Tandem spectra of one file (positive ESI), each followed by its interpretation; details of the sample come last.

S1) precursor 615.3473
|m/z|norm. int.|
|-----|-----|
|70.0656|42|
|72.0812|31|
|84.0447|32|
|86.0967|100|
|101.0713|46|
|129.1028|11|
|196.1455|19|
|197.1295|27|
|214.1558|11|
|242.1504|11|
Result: Likely formula C26H46N8O9 ([M+H]+, ion C26H47N8O9+). tR 122 s.

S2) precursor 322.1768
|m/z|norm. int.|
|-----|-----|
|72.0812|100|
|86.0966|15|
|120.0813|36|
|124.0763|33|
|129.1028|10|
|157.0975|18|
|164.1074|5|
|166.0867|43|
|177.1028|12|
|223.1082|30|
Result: Assigned ions: 166.0867 C9H12NO2+, 72.0812 C4H10N+. Likely formula C16H23N3O4 ([M+H]+, ion C16H24N3O4+). tR 122 s.
Chance of each structure for C16H23N3O4 [M+H]+: 48% Val-Gly-Phe, CC(C)C(N)C(=O)NCC(=O)NC(Cc1ccccc1)C(=O)O | 52% other

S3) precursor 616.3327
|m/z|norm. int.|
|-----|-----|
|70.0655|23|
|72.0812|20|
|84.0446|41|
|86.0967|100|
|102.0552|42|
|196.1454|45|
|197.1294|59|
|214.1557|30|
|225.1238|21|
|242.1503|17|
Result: Likely formula C26H45N7O10 ([M+H]+, ion C26H46N7O10+). tR 128 s.

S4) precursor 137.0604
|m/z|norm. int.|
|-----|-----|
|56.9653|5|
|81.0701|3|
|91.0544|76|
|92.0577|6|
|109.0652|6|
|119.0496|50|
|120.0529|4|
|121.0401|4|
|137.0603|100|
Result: Likely formula C8H8O2 ([M+H]+, ion C8H9O2+). tR 132 s.
Chance of each structure for C8H8O2 [M+H]+: 11% Phenylacetic acid, O=C(O)Cc1ccccc1 | 9% 2'-Hydroxyacetophenone, CC(=O)c1ccccc1O | 3% 3,4-Dihydroxystyrene, C=Cc1ccc(O)c(O)c1 | 77% other

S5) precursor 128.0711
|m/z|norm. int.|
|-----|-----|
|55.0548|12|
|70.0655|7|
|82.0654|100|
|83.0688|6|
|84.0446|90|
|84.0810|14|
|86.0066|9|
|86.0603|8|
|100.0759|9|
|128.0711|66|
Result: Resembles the [M+H-H2O]+ spectrum of 5-aminopentanoate (NCCCCC(=O)O, m/z 100.0757); the precursor differs by +CO. Ion formula C6H10NO2+. The formula is firmer than the structure. tR 136 s.

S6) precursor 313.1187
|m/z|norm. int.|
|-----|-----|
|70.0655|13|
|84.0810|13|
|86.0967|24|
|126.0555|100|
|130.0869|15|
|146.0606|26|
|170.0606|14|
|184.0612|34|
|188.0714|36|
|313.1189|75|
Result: Main product ions: 188.0714 C11H10NO2+, 126.0555 C6H8NO2+. Likely formula C17H16N2O4 ([M+H]+, ion C17H17N2O4+). tR 137 s.
Chance of each structure for C17H16N2O4 [M+H]+: 50% Calipyridone C, Cc1cc(O)cc(=O)n1C(Cc1c[nH]c2ccccc12)C(=O)O | 3% 2-(2,6-dihydroxyanilino)-3-(1H-indol-3-yl)propanoic acid, O=C(O)C(Cc1c[nH]c2ccccc12)Nc1c(O)cccc1O | 47% other

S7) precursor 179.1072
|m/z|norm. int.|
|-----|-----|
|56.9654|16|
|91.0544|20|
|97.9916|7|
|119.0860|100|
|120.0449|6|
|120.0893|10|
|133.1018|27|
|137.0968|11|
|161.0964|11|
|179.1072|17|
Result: Composition C11H15O2+; not identified further. tR 138 s.

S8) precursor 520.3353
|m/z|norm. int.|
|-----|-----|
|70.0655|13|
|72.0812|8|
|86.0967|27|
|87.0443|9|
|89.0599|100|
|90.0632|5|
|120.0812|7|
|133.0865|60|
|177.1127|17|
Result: Fragments: 177.1127 C8H17O4+, 133.0865 C6H13O3+, 89.0599 C4H9O2+, 87.0443 C4H7O2+. Composition C22H50NO12+; not identified further. tR 138 s.

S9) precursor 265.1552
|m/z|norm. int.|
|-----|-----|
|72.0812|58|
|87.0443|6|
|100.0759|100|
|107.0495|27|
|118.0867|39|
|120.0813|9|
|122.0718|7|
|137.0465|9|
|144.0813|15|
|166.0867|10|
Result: Composition C14H21N2O3+; not identified further. Class: Carboxylic acids and derivatives. tR 142 s.

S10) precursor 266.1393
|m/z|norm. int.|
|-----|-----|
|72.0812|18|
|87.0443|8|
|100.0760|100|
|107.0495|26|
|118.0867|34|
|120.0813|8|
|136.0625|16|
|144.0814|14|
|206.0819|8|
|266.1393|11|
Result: Assigned ions: 118.0867 C5H12NO2+, 107.0495 C7H7O+, 100.0760 C5H10NO+. Composition C14H20NO4+; not identified further. tR 142 s.

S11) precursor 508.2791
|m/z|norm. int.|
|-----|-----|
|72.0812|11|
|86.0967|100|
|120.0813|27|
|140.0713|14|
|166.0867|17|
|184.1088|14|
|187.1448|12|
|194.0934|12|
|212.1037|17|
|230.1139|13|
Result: Peaks explained: 212.1037 C9H14N3O3+, 184.1088 C8H14N3O2+, 166.0867 C9H12NO2+, 140.0713 C7H10NO2+, 120.0813 C8H10N+, 86.0967 C5H12N+. Likely formula C24H37N5O7 ([M+H]+, ion C24H38N5O7+). Class: Polypeptides. tR 149 s.
Chance of each structure for C24H37N5O7 [M+H]+: 18% CC(C)CC(NC(=O)C(NC(=O)C(N)CCC(N)=O)C(C)O)C(=O)NC(Cc1ccccc1)C(=O)O (in silico) | 82% other

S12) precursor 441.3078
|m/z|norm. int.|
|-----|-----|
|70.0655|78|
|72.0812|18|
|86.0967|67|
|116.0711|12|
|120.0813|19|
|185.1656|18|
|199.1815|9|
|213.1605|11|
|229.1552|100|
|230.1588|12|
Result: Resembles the [M+H]+ spectrum of diprotin A (CCC(C)C(N)C(=O)N1CCCC1C(=O)NC(C(=O)O)C(C)CC, m/z 342.2387); the precursor differs by +C5H9NO. Ion C22H41N4O5+, neutral C22H40N4O5. The scaffold is a hypothesis. tR 151 s.

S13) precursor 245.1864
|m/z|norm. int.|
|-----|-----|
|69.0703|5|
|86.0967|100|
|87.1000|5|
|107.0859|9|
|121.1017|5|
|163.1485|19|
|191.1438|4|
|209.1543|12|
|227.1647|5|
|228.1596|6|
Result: Formula C12H24N2O3, ion [M+H]+. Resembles Leucylleucine (OC(=O)C(CC(C)C)NC(=O)C(N)CC(C)C) but not peak for peak; possibly an isomer. Alternative with the same formula: H-Leu-Ile-OH (CCC(C)C(NC(=O)C(N)CC(C)C)C(=O)O). (Organic acids and derivatives > Carboxylic acids and derivatives). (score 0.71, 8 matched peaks). tR 151 s.

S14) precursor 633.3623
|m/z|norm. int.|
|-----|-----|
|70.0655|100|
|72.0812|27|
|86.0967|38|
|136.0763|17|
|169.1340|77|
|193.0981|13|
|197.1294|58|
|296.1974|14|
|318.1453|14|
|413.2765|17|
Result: Likely formula C31H48N6O8 ([M+H]+, ion C31H49N6O8+). Class: Polypeptides. tR 152 s.
Chance of each structure for C31H48N6O8 [M+H]+: 22% CC(C)C(NC(=O)C(NC(=O)C(NC(=O)C1CCCN1C(=O)C(Cc1ccc(O)cc1)NC(=O)CN)C(C)C)C(C)C)C(=O)O (in silico) | 78% other

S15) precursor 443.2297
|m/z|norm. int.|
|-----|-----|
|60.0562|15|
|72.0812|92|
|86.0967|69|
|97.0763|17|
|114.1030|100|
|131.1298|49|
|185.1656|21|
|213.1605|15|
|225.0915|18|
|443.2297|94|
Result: Likely formula C23H30N4O5 ([M+H]+, ion C23H31N4O5+). tR 156 s.

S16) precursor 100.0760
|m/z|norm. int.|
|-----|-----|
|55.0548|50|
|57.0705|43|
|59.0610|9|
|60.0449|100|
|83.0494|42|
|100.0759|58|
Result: Composition C5H10NO+; not identified further. tR 172 s.

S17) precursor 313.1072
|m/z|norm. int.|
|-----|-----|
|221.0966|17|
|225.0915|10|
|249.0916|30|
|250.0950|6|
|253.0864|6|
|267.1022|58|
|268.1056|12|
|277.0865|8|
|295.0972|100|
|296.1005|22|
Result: Fragment formulas: 295.0972 C18H15O4+, 267.1022 C17H15O3+. Likely formula C18H16O5 ([M+H]+, ion C18H17O5+). tR 174 s.

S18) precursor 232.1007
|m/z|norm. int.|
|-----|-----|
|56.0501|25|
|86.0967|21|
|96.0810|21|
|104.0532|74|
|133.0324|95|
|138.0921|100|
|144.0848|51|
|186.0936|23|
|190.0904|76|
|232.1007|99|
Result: Best ion formula, uncertain: C10H18NO3S+. tR 175 s.
Chance of each structure for C10H17NO3S [M+H]+: 19% CSCCC(NC(C)=CC(C)=O)C(=O)O (in silico) | 81% other

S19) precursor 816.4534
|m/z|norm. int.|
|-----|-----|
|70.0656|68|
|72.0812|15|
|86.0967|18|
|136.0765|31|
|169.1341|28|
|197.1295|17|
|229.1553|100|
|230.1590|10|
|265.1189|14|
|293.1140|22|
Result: Main product ions: 229.1553 C11H21N2O3+, 136.0765 C8H10NO+, 70.0656 C4H8N+. Likely formula C40H61N7O11 ([M+H]+, ion C40H62N7O11+). Class: Carboxylic acids and derivatives. tR 176 s.

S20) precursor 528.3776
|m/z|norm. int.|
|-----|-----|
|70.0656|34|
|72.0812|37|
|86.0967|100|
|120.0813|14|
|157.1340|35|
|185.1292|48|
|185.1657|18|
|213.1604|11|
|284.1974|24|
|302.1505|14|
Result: Peaks explained: 185.1292 C9H17N2O2+, 86.0967 C5H12N+. Likely formula C26H49N5O6 ([M+H]+, ion C26H50N5O6+). tR 178 s.

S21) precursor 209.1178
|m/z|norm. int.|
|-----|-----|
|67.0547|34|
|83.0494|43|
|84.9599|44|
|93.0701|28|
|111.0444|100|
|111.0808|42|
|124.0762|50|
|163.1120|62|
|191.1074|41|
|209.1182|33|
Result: Composition C12H17O3+; not identified further. tR 179 s.

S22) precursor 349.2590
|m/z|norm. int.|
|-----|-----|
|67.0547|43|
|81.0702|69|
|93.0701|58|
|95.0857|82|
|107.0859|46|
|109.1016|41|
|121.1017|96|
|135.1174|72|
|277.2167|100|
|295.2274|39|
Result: Peaks explained: 135.1174 C10H15+, 95.0857 C7H11+, 81.0702 C6H9+. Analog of FA 18:1;O2; mass difference +34.0055, +H2O2. Ion C18H37O6+, neutral C18H36O6. The link is tentative. tR 179 s.

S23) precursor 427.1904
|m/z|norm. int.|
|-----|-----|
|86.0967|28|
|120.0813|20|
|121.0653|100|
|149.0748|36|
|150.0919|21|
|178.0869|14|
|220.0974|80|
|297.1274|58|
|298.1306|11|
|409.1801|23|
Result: Likely formula C20H30N2O6S ([M+H]+, ion C20H31N2O6S+). tR 179 s.

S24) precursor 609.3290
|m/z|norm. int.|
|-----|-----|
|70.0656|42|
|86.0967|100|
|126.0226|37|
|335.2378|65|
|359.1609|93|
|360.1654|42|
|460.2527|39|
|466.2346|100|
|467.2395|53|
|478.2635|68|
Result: Likely formula C33H44N4O7 ([M+H]+, ion C33H45N4O7+). Class: Tetrapyrroles and derivatives. tR 183 s.

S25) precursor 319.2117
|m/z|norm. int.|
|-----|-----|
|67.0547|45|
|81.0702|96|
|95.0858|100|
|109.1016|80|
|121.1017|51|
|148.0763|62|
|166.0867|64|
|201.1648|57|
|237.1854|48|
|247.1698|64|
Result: Likely formula C16H30O6 ([M+H]+, ion C16H31O6+). Class: Fatty Acyls. tR 188 s.
Chance of each structure for C16H30O6 [M+H]+: 23% 7,8-dihydroxyhexadecanedioic acid, O=C(O)CCCCCCCC(O)C(O)CCCCCC(=O)O | 77% other

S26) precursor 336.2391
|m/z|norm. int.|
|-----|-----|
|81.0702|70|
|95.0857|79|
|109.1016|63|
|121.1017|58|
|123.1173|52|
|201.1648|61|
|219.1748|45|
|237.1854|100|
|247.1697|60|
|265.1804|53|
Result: Main product ions: 237.1854 C15H25O2+, 109.1016 C8H13+, 95.0857 C7H11+, 81.0702 C6H9+. Composition C16H34NO6+; not identified further. Class: Fatty Acyls. tR 189 s.

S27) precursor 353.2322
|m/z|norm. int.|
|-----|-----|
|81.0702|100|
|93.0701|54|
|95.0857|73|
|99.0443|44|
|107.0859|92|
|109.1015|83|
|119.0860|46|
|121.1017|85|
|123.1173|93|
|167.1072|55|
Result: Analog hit: FA 20:3;O2 | [M+H]+ | delta +13.9793 | +O -H2. So [M+H]+ of C20H32O5. The scaffold is a hypothesis. tR 190 s.

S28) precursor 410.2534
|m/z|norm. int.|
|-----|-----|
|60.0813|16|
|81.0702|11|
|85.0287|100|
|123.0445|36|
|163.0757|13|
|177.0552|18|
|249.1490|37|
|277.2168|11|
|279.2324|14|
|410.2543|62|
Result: Fragment formulas: 249.1490 C15H21O3+, 177.0552 C10H9O3+, 123.0445 C7H7O2+, 85.0287 C4H5O2+. acylcarnitine; CAR 15:4;O2; C22H35NO6; [M+H]+. tR 193 s.

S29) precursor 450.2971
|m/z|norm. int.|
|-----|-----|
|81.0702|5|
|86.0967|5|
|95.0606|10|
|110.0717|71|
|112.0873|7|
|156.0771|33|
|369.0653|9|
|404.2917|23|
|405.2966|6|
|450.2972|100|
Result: Likely formula C24H39N3O5 ([M+H]+, ion C24H40N3O5+). Class: Carboxylic acids and derivatives. tR 200 s.

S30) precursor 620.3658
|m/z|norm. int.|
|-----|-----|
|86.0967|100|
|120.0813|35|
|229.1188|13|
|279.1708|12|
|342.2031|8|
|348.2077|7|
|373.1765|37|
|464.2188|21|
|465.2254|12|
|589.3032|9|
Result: Likely formula C31H49N5O8 ([M+H]+, ion C31H50N5O8+). tR 200 s.

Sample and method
Organism or sample type: Mus musculus
MS platform: Q-Exactive
Genotype: Apoe knockout
Material: feces
Project: ApoEKO IHC mousegut
